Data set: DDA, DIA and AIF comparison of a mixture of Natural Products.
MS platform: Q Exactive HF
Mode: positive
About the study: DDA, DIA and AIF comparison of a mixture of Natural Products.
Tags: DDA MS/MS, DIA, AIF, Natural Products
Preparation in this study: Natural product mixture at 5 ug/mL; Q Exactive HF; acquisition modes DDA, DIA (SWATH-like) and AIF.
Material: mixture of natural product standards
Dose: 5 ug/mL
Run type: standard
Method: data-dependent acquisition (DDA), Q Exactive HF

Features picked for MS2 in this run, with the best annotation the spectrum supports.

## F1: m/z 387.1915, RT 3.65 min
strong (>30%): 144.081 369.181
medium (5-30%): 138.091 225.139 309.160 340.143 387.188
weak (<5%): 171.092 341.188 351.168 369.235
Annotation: Ion C21H27N2O5+, likely [M+H]+ of C21H26N2O5; structure open.
Peaks:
- 387.188 = precursor
- 369.181 = C21H25N2O4+ loss of H2O
- 309.160 = C19H21N2O2+ loss of C2H6O3
- 225.139 = C15H17N2+
- 144.081 = C10H10N+
- 138.091 = C8H12NO+

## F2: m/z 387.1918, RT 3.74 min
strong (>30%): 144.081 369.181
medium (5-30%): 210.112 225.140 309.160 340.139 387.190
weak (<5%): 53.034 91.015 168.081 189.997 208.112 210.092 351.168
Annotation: Ion C21H27N2O5+, likely [M+H]+ of C21H26N2O5; structure open.
Peaks:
- 387.190 = precursor
- 369.181 = C21H25N2O4+ loss of H2O
- 309.160 = C19H21N2O2+ loss of C2H6O3
- 225.140 = C15H17N2+
- 210.112 = C11H16NO3+
- 168.081 = C12H10N+
- 144.081 = C10H10N+

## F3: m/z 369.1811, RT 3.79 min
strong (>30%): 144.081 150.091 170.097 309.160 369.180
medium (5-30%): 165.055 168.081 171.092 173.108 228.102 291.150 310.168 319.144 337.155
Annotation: Ion formula C21H25N2O4+; adduct and structure open.
Peaks:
- 369.180 = precursor
- 337.155 = C20H21N2O3+ loss of CH4O
- 319.144 = C20H19N2O2+ loss of CH6O2
- 310.168 = C19H22N2O2+•
- 309.160 = C19H21N2O2+ loss of C2H4O2
- 291.150 = C19H19N2O+ loss of C2H6O3
- 228.102 = C14H14NO2+
- 173.108 = C11H13N2+
- 171.092 = C11H11N2+
- 170.097 = C12H12N+
- 168.081 = C12H10N+
- 165.055 = C9H9O3+
- 150.091 = C9H12NO+
- 144.081 = C10H10N+

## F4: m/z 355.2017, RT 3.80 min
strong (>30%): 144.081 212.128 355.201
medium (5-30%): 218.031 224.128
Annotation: [M+H]+, C21H26N2O3, COC(=O)C1C(O)CCC2CN3CCc4c([nH]c5ccccc45)C3CC21, Yohimbine [level 2]. Belongs to Alkaloids and derivatives > Yohimbine alkaloids.
Peaks:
- 355.201 = precursor
- 224.128 = C12H18NO3+
- 212.128 = C11H18NO3+
- 144.081 = C10H10N+

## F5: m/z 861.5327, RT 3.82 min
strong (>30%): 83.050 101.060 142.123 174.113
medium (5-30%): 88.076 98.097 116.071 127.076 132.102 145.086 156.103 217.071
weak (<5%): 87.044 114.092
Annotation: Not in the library, but it fragments like Spiramycin (COC1C(O)CC(=O)OC(C)CC=CC=CC(OC2CCC(N(C)C)C(C)O2)C(C)CC(CC=O)C1OC1OC(C)C(OC2CC(C)(O)C(O)C(C)O2)C(N(C)C)C1O) offset by +18.0106 = +H2O. Ion formula C43H77N2O15+. Reads as water added: a hydrated form, or a less dehydrated ion of the same compound. The scaffold is a hypothesis.
Peaks:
- 174.113 = C8H16NO3+
- 156.103 = C8H14NO2+
- 145.086 = C7H13O3+
- 142.123 = C8H16NO+
- 132.102 = C6H14NO2+
- 127.076 = C7H11O2+
- 116.071 = C5H10NO2+
- 114.092 = C6H12NO+
- 101.060 = C5H9O2+
- 98.097 = C6H12N+
- 88.076 = C4H10NO+
- 87.044 = C4H7O2+
- 83.050 = C5H7O+

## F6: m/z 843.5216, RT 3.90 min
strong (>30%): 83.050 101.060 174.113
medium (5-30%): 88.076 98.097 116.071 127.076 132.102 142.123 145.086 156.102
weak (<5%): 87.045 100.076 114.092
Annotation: Neutral formula C43H74N2O14 ([M+H]+); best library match Spiramycin, SMILES O1C(=O)CC(O)C(OC)C(OC2OC(C)C(OC3CC(C)(O)C(O)C(C)O3)C(N(C)C)C2O)C(CC=O)CC(C)C(OC2CCC(N(C)C)C(C)O2)C=CC=CCC1C. (Organic oxygen compounds > Organooxygen compounds).
Peaks:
- 174.113 = C8H16NO3+
- 156.102 = C8H14NO2+
- 145.086 = C7H13O3+ from *C1CC(C)(O)C(O)C(C)O1
- 142.123 = C8H16NO+ from *C1CCC(N(C)C)C(C)O1
- 132.102 = C6H14NO2+
- 127.076 = C7H11O2+
- 116.071 = C5H10NO2+
- 114.092 = C6H12NO+
- 101.060 = C5H9O2+
- 100.076 = C5H10NO+
- 98.097 = C6H12N+
- 88.076 = C4H10NO+
- 87.045 = C4H7O2+
- 83.050 = C5H7O+

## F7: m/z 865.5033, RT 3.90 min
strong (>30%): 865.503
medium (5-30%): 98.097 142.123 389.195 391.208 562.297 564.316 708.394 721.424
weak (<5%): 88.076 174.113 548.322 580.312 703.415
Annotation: Spiramycin, C43H74N2O14, [M+Na]+, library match (level 2). SMILES C(C=O)C1CC(C)C(OC2CCC(N(C)C)C(C)O2)C=CC=CCC(C)OC(=O)CC(O)C(OC)C1OC1OC(C)C(OC2CC(C)(O)C(O)C(C)O2)C(N(C)C)C1O. Class: Organooxygen compounds.
Peaks:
- 865.503 = precursor
- 721.424 = C36H62N2NaO11+
- 708.394 = C35H59NNaO12+
- 703.415 = C36H60N2NaO10+
- 580.312 = C30H46NO10+
- 391.208 = C17H31N2O8+
- 389.195 = C20H30NaO6+
- 174.113 = C8H16NO3+
- 142.123 = C8H16NO+ from *C1CCC(N(C)C)C(C)O1
- 98.097 = C6H12N+
- 88.076 = C4H10NO+

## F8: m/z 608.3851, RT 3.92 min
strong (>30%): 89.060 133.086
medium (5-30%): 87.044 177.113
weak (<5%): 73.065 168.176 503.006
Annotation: [M+NH4]+ of C26H54O14: HO-PEG13-OH, OCCOCCOCCOCCOCCOCCOCCOCCOCCOCCOCCOCCOCCO. Class: Organooxygen compounds.
Peaks:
- 177.113 = C8H17O4+ from *CCOCCOCCOCCO
- 133.086 = C6H13O3+ from *CCOCCOCCO
- 89.060 = C4H9O2+ from *CCOCCO
- 87.044 = C4H7O2+
Structure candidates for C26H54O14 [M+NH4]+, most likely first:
- HO-PEG13-OH, OCCOCCOCCOCCOCCOCCOCCOCCOCCOCCOCCOCCOCCO: 0.97
- other: 0.03

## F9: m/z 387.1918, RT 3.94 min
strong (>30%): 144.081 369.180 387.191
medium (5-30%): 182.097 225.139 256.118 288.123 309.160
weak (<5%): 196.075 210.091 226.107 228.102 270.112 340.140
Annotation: Ion C21H27N2O5+, likely [M+H]+ of C21H26N2O5; structure open.
Peaks:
- 387.191 = precursor
- 369.180 = C21H25N2O4+ loss of H2O
- 309.160 = C19H21N2O2+ loss of C2H6O3
- 288.123 = C16H18NO4+ loss of C5H9NO
- 256.118 = C12H18NO5+
- 228.102 = C14H14NO2+
- 226.107 = C11H16NO4+
- 225.139 = C15H17N2+
- 182.097 = C13H12N+
- 144.081 = C10H10N+

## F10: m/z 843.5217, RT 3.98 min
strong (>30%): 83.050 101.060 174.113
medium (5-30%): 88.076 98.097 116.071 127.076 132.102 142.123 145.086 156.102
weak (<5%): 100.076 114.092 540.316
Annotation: [M+H]+, C43H74N2O14, COC1C(O)CC(=O)OC(C)CC=CC=CC(OC2CCC(N(C)C)C(C)O2)C(C)CC(CC=O)C1OC1OC(C)C(OC2CC(C)(O)C(O)C(C)O2)C(N(C)C)C1O, Spiramycin [level 2].
Peaks:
- 174.113 = C8H16NO3+
- 156.102 = C8H14NO2+
- 145.086 = C7H13O3+ from *C1CC(C)(O)C(O)C(C)O1
- 142.123 = C8H16NO+ from *C1CCC(N(C)C)C(C)O1
- 132.102 = C6H14NO2+
- 127.076 = C7H11O2+
- 116.071 = C5H10NO2+
- 114.092 = C6H12NO+
- 101.060 = C5H9O2+
- 100.076 = C5H10NO+
- 98.097 = C6H12N+
- 88.076 = C4H10NO+
- 83.050 = C5H7O+

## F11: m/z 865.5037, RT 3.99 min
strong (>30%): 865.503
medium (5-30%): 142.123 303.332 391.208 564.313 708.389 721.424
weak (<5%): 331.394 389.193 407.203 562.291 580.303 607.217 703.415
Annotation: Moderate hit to Spiramycin, COC1C(O)CC(=O)OC(C)CC=CC=CC(OC2CCC(N(C)C)C(C)O2)C(C)CC(CC=O)C1OC1OC(C)C(OC2CC(C)(O)C(O)C(C)O2)C(N(C)C)C1O; C43H74N2O14 as [M+Na]+. The formula is firmer than the structure.
Peaks:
- 865.503 = precursor
- 721.424 = C36H62N2NaO11+
- 703.415 = C36H60N2NaO10+
- 564.313 = C28H47NNaO9+
- 391.208 = C17H31N2O8+
- 142.123 = C8H16NO+

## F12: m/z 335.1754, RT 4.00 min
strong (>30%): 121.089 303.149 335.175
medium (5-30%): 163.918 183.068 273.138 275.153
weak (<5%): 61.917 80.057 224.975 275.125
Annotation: Ion formula C21H23N2O2+; adduct and structure open.
Peaks:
- 335.175 = precursor
- 303.149 = C20H19N2O+ loss of CH4O
- 121.089 = C8H11N+•
Structure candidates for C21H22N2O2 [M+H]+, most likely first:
- C=CC12C=CCN3CCC4(C(=C(C(=O)OC)C1)Nc1ccccc14)C32: 0.13
- other: 0.87

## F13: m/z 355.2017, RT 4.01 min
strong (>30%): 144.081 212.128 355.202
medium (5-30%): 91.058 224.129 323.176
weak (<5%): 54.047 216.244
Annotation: Ion formula C21H27N2O3+; adduct and structure open.
Peaks:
- 355.202 = precursor
- 323.176 = C20H23N2O2+ loss of CH4O
- 224.129 = C12H18NO3+
- 212.128 = C11H18NO3+
- 144.081 = C10H10N+

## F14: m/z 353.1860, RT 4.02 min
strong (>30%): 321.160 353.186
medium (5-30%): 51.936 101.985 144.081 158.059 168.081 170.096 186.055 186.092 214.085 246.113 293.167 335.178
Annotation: Ion C21H25N2O3+, likely [M+H]+ of C21H24N2O3; structure open.
Peaks:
- 353.186 = precursor
- 321.160 = C20H21N2O2+ loss of CH4O
- 246.113 = C14H16NO3+
- 186.092 = C12H12NO+
- 186.055 = C11H8NO2+
- 170.096 = C12H12N+
- 168.081 = C12H10N+
- 158.059 = C10H8NO+
- 144.081 = C10H10N+

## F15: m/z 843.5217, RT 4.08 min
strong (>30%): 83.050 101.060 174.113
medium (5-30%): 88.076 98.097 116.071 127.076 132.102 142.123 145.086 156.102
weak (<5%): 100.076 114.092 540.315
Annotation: Putatively Spiramycin (C43H74N2O14, [M+H]+): CC1CC(CC=O)C(OC2OC(C)C(OC3CC(C)(O)C(O)C(C)O3)C(N(C)C)C2O)C(OC)C(O)CC(=O)OC(C)CC=CC=CC1OC1CCC(N(C)C)C(C)O1.
Peaks:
- 174.113 = C8H16NO3+
- 156.102 = C8H14NO2+
- 145.086 = C7H13O3+ from *C1CC(C)(O)C(O)C(C)O1
- 142.123 = C8H16NO+ from *C1CCC(N(C)C)C(C)O1
- 132.102 = C6H14NO2+
- 127.076 = C7H11O2+
- 116.071 = C5H10NO2+
- 114.092 = C6H12NO+
- 101.060 = C5H9O2+
- 100.076 = C5H10NO+
- 98.097 = C6H12N+
- 88.076 = C4H10NO+
- 83.050 = C5H7O+

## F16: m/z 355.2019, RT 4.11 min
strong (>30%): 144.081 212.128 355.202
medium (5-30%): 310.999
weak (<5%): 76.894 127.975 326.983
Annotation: Ion formula C21H27N2O3+; adduct and structure open.
Peaks:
- 355.202 = precursor
- 212.128 = C11H18NO3+
- 144.081 = C10H10N+

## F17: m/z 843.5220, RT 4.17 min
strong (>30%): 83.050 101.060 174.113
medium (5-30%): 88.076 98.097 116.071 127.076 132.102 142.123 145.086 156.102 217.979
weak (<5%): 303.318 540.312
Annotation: C43H74N2O14, seen as [M+H]+. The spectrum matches Spiramycin, C1(C)OC(OC2C=CC=CCC(C)OC(=O)CC(O)C(OC)C(OC3OC(C)C(OC4CC(C)(O)C(O)C(C)O4)C(N(C)C)C3O)C(CC=O)CC2C)CCC1N(C)C (MSI level 2).
Peaks:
- 174.113 = C8H16NO3+
- 156.102 = C8H14NO2+
- 145.086 = C7H13O3+ from *C1CC(C)(O)C(O)C(C)O1
- 142.123 = C8H16NO+ from *C1CCC(N(C)C)C(C)O1
- 132.102 = C6H14NO2+
- 127.076 = C7H11O2+
- 116.071 = C5H10NO2+
- 101.060 = C5H9O2+
- 98.097 = C6H12N+
- 88.076 = C4H10NO+
- 83.050 = C5H7O+

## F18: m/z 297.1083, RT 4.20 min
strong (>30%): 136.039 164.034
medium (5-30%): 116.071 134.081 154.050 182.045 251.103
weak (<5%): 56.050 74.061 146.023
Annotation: Tentative: methyl 2-[(3-formamido-2-hydroxybenzoyl)amino]-3-hydroxybutanoate (C13H16N2O6, [M+H]+), OC(C)C(NC(=O)c1cccc(NC=O)c1O)C(=O)OC, or a close isomer. (Benzene and substituted derivatives).
Peaks:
- 251.103 = C12H15N2O4+ loss of CH2O2
- 182.045 = C8H8NO4+
- 164.034 = C8H6NO3+
- 154.050 = C7H8NO3+
- 136.039 = C7H6NO2+
- 134.081 = C5H12NO3+
- 116.071 = C5H10NO2+
- 74.061 = C3H8NO+

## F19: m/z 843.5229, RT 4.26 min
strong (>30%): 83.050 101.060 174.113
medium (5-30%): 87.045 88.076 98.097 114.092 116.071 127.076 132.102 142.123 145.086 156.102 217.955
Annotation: Spiramycin, C43H74N2O14, [M+H]+, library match (level 2). SMILES COC1C(O)CC(=O)OC(C)CC=CC=CC(OC2CCC(N(C)C)C(C)O2)C(C)CC(CC=O)C1OC1OC(C)C(OC2CC(C)(O)C(O)C(C)O2)C(N(C)C)C1O. Compound class: Organooxygen compounds.
Peaks:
- 174.113 = C8H16NO3+
- 156.102 = C8H14NO2+
- 145.086 = C7H13O3+ from *C1CC(C)(O)C(O)C(C)O1
- 142.123 = C8H16NO+ from *C1CCC(N(C)C)C(C)O1
- 132.102 = C6H14NO2+
- 127.076 = C7H11O2+
- 116.071 = C5H10NO2+
- 114.092 = C6H12NO+
- 101.060 = C5H9O2+
- 98.097 = C6H12N+
- 88.076 = C4H10NO+
- 87.045 = C4H7O2+
- 83.050 = C5H7O+

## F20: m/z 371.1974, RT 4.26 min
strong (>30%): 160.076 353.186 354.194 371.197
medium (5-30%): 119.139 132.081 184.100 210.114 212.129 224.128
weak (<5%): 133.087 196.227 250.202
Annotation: Ion C21H27N2O4+, likely [M+H]+ of C21H26N2O4; structure open. Class: Yohimbine alkaloids.
Peaks:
- 371.197 = precursor
- 354.194 = C21H26N2O3+•
- 353.186 = C21H25N2O3+ loss of H2O
- 224.128 = C12H18NO3+
- 212.129 = C11H18NO3+
- 210.114 = C11H16NO3+
- 160.076 = C10H10NO+
- 132.081 = C9H10N+
Structure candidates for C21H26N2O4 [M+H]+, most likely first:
- COC(=O)C1C(O)CCC2CN3CCC4(O)C(=Nc5ccccc54)C3CC21: 0.27
- COC(=O)C1C(O)CCC2CN3CCc4c(n(O)c5ccccc45)C3CC21: 0.09
- Yohimbine beta-N-oxide, COC(=O)C1C(O)CCC2C[N+]3([O-])CCc4c([nH]c5ccccc45)C3CC21: 0.04
- other: 0.60

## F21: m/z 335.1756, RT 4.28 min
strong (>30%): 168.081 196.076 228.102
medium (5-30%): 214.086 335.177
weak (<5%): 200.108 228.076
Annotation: Ion C21H23N2O2+, likely [M+H]+ of C21H22N2O2; structure open.
Peaks:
- 335.177 = precursor
- 228.102 = C14H14NO2+
- 214.086 = C13H12NO2+
- 196.076 = C13H10NO+
- 168.081 = C12H10N+
Structure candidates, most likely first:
- C=C(C(=O)OC)c1[nH]c2ccccc2c1CC[n+]1cccc(CC)c1 as [M]+: 0.06
- Lochnericine, CCC12CC(C(=O)OC)=C3Nc4ccccc4C34CCN(CC3OC31)C42 as [M+H-H2O]+: 0.05
- C=CC12C=CCN3CCC4(C(=C(C(=O)OC)C1)Nc1ccccc14)C32 as [M+H]+: 0.04
- other: 0.85

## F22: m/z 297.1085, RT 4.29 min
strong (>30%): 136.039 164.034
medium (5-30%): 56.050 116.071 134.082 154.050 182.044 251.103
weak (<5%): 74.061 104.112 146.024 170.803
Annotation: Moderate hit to methyl 2-[(3-formamido-2-hydroxybenzoyl)amino]-3-hydroxybutanoate, COC(=O)C(NC(=O)c1cccc(NC=O)c1O)C(C)O; C13H16N2O6 as [M+H]+. The formula is firmer than the structure. Belongs to Benzene and substituted derivatives.
Peaks:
- 251.103 = C12H15N2O4+ loss of CH2O2
- 182.044 = C8H8NO4+
- 164.034 = C8H6NO3+
- 154.050 = C7H8NO3+
- 136.039 = C7H6NO2+
- 134.082 = C5H12NO3+
- 116.071 = C5H10NO2+
- 74.061 = C3H8NO+

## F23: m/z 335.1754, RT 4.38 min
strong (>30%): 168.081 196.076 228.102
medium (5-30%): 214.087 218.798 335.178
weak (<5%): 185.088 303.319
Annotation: Ion C21H23N2O2+, likely [M+H]+ of C21H22N2O2; structure open.
Peaks:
- 335.178 = precursor
- 228.102 = C14H14NO2+
- 214.087 = C13H12NO2+
- 196.076 = C13H10NO+
- 168.081 = C12H10N+
Structure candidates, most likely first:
- C=C(C(=O)OC)c1[nH]c2ccccc2c1CC[n+]1cccc(CC)c1 as [M]+: 0.06
- Lochnericine, CCC12CC(C(=O)OC)=C3Nc4ccccc4C34CCN(CC3OC31)C42 as [M+H-H2O]+: 0.05
- C=CC12C=CCN3CCC4(C(=C(C(=O)OC)C1)Nc1ccccc14)C32 as [M+H]+: 0.04
- other: 0.85

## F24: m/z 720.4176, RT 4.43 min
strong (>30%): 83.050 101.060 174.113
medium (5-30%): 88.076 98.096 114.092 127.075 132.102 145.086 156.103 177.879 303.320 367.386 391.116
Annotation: Ion C35H62NO14+, likely [M+H]+ of C35H61NO14; structure open.
Peaks:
- 174.113 = C8H16NO3+
- 156.103 = C8H14NO2+
- 145.086 = C7H13O3+
- 132.102 = C6H14NO2+
- 127.075 = C7H11O2+
- 114.092 = C6H12NO+
- 101.060 = C5H9O2+
- 98.096 = C6H12N+
- 88.076 = C4H10NO+
- 83.050 = C5H7O+

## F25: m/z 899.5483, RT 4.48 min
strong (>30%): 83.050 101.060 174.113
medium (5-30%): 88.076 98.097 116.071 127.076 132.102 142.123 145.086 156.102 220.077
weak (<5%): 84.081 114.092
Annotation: Ion formula C46H79N2O15+; adduct and structure open. Class: Organooxygen compounds.
Peaks:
- 220.077 = C15H10NO+
- 174.113 = C8H16NO3+
- 156.102 = C8H14NO2+
- 145.086 = C7H13O3+
- 142.123 = C8H16NO+
- 132.102 = C6H14NO2+
- 127.076 = C7H11O2+
- 116.071 = C5H10NO2+
- 114.092 = C6H12NO+
- 101.060 = C5H9O2+
- 98.097 = C6H12N+
- 88.076 = C4H10NO+
- 83.050 = C5H7O+

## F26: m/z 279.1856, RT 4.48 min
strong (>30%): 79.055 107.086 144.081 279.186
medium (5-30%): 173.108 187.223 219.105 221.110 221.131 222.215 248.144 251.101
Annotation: Ion C19H23N2+, likely [M+H]+ of C19H22N2; structure open.
Peaks:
- 279.186 = precursor
- 248.144 = C18H18N+ loss of CH5N
- 219.105 = C16H13N+•
- 173.108 = C11H13N2+
- 144.081 = C10H10N+
- 107.086 = C8H11+
- 79.055 = C6H7+
Structure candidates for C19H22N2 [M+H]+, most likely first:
- CCC1=CC2CC3c4[nH]c5ccccc5c4CCN(C2)C13: 0.33
- CCC12C=CC3C(C1)c1[nH]c4ccccc4c1CCN3C2: 0.06
- CC1=CCC2C(C1)CN1CCc3c([nH]c4ccccc34)C21: 0.05
- CCC1=CC2CCC1N1CCc3c([nH]c4ccccc34)C21 (in silico): 0.03
- other: 0.53

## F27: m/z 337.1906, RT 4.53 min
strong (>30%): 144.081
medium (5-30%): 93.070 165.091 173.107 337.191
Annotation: Catharanthine, C21H24N2O2, [M+H]+, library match (level 2). SMILES CCC1=CC2CN3CCc4c([nH]c5ccccc45)C(C(=O)OC)(C2)C13.
Peaks:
- 337.191 = precursor
- 173.107 = C11H13N2+
- 165.091 = C10H13O2+
- 144.081 = C10H10N+
- 93.070 = C7H9+

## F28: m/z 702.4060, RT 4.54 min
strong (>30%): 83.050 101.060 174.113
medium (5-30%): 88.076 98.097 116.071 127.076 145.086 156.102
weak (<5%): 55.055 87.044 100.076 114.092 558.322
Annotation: Ion C35H60NO13+, likely [M+H]+ of C35H59NO13; structure open.
Peaks:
- 174.113 = C8H16NO3+
- 156.102 = C8H14NO2+
- 145.086 = C7H13O3+
- 127.076 = C7H11O2+
- 116.071 = C5H10NO2+
- 114.092 = C6H12NO+
- 101.060 = C5H9O2+
- 98.097 = C6H12N+
- 88.076 = C4H10NO+
- 83.050 = C5H7O+
Structure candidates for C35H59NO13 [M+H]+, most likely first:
- Turimycin, COC1C(O)CC(=O)OC(C)CC=CC=CC(O)C(C)CC(CC=O)C1OC1OC(C)C(OC2CC(C)(O)C(O)C(C)O2)C(N(C)C)C1O: 0.52
- other: 0.48

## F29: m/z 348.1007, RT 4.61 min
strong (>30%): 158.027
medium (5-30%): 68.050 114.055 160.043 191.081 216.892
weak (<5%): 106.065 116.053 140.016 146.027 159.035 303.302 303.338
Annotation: Ion C16H18N3O4S+, likely [M+H]+ of C16H17N3O4S; structure open. Class: Lactams.
Peaks:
- 160.043 = C6H10NO2S+
- 158.027 = C6H8NO2S+
- 114.055 = C5H8NO2+
- 68.050 = C4H6N+

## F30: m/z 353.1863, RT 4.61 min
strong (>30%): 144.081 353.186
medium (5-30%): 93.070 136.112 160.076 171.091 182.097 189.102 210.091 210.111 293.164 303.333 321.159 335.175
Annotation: Ion C21H25N2O3+, likely [M+H]+ of C21H24N2O3; structure open.
Peaks:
- 353.186 = precursor
- 210.091 = C14H12NO+
- 189.102 = C11H13N2O+
- 182.097 = C13H12N+
- 171.091 = C11H11N2+
- 160.076 = C10H10NO+
- 144.081 = C10H10N+
- 136.112 = C9H14N+
- 93.070 = C7H9+
Structure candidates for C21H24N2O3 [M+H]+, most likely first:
- 1,2-didehydro-3-hydroxy-2,3-dihydrotabersonine, CCC12C=CCN3CCC4(C(=Nc5ccccc54)C(O)(C(=O)OC)C1)C32: 0.38
- CCC1=CC2CN3CCC4(O)C(=Nc5ccccc54)C(C(=O)OC)(C2)C13: 0.05
- CCC12C=CCN3CCc4c([nH]c5ccccc45)C(C(=O)OC)(C1)OC32: 0.04
- other: 0.53

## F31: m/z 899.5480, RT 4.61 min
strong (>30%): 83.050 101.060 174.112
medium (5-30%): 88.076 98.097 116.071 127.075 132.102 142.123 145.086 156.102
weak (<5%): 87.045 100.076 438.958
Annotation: Ion C46H79N2O15+, likely [M+H]+ of C46H78N2O15; structure open. Class: Organooxygen compounds.
Peaks:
- 174.112 = C8H16NO3+
- 156.102 = C8H14NO2+
- 145.086 = C7H13O3+
- 142.123 = C8H16NO+
- 132.102 = C6H14NO2+
- 127.075 = C7H11O2+
- 116.071 = C5H10NO2+
- 101.060 = C5H9O2+
- 100.076 = C5H10NO+
- 98.097 = C6H12N+
- 88.076 = C4H10NO+
- 87.045 = C4H7O2+
- 83.050 = C5H7O+
Structure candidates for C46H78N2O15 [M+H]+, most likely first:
- Spiramycin III, CCC(=O)OC1CC(=O)OC(C)CC=CC=CC(OC2CCC(N(C)C)C(C)O2)C(C)CC(CC=O)C(OC2OC(C)C(OC3CC(C)(O)C(O)C(C)O3)C(N(C)C)C2O)C1OC: 0.48
- CCC(=O)OC1CC(=O)OC(C)CC=CC=CC(OC2CCC(N(C)C)C(C)O2)C(C)CC(OC=O)C(OC2OC(C)C(OC3CC(C)(O)C(O)C(C)O3)C(N(C)C)C2O)C1CC: 0.03
- CCC(=O)OC1C(OC2C(CC=O)CC(C)C(OC3CCC(N(C)C)C(C)O3)C=CC=CCC(C)OC(=O)CC(O)C2OC)OC(C)C(OC2CC(C)(O)C(O)C(C)O2)C1N(C)C: 0.03
- COC1C(OC(C)=O)CC(=O)OC(C)CC=CC=CC(OC2CCC(N(C)C)C(C)O2)C(C)CC(CC=O)C1OC1OC(C)C(OC2CC(C)(OC)C(O)C(C)O2)C(N(C)C)C1O (in silico): 0.03
- other: 0.43

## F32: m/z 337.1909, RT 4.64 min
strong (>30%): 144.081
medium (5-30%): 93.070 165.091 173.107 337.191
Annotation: Catharanthine, C21H24N2O2, [M+H]+, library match (level 2). SMILES CCC1=CC2CN3CCc4c([nH]c5ccccc45)C(C(=O)OC)(C2)C13. Belongs to Alkaloids and derivatives / Ibogan-type alkaloids.
Peaks:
- 337.191 = precursor
- 173.107 = C11H13N2+
- 165.091 = C10H13O2+
- 144.081 = C10H10N+
- 93.070 = C7H9+

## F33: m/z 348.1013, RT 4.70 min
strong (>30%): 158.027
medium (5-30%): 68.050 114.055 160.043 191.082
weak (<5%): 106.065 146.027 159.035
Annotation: Ion C16H18N3O4S+, likely [M+H]+ of C16H17N3O4S; structure open.
Peaks:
- 191.082 = C10H11N2O2+
- 160.043 = C6H10NO2S+
- 158.027 = C6H8NO2S+
- 146.027 = C5H8NO2S+
- 114.055 = C5H8NO2+
- 106.065 = C7H8N+
- 68.050 = C4H6N+
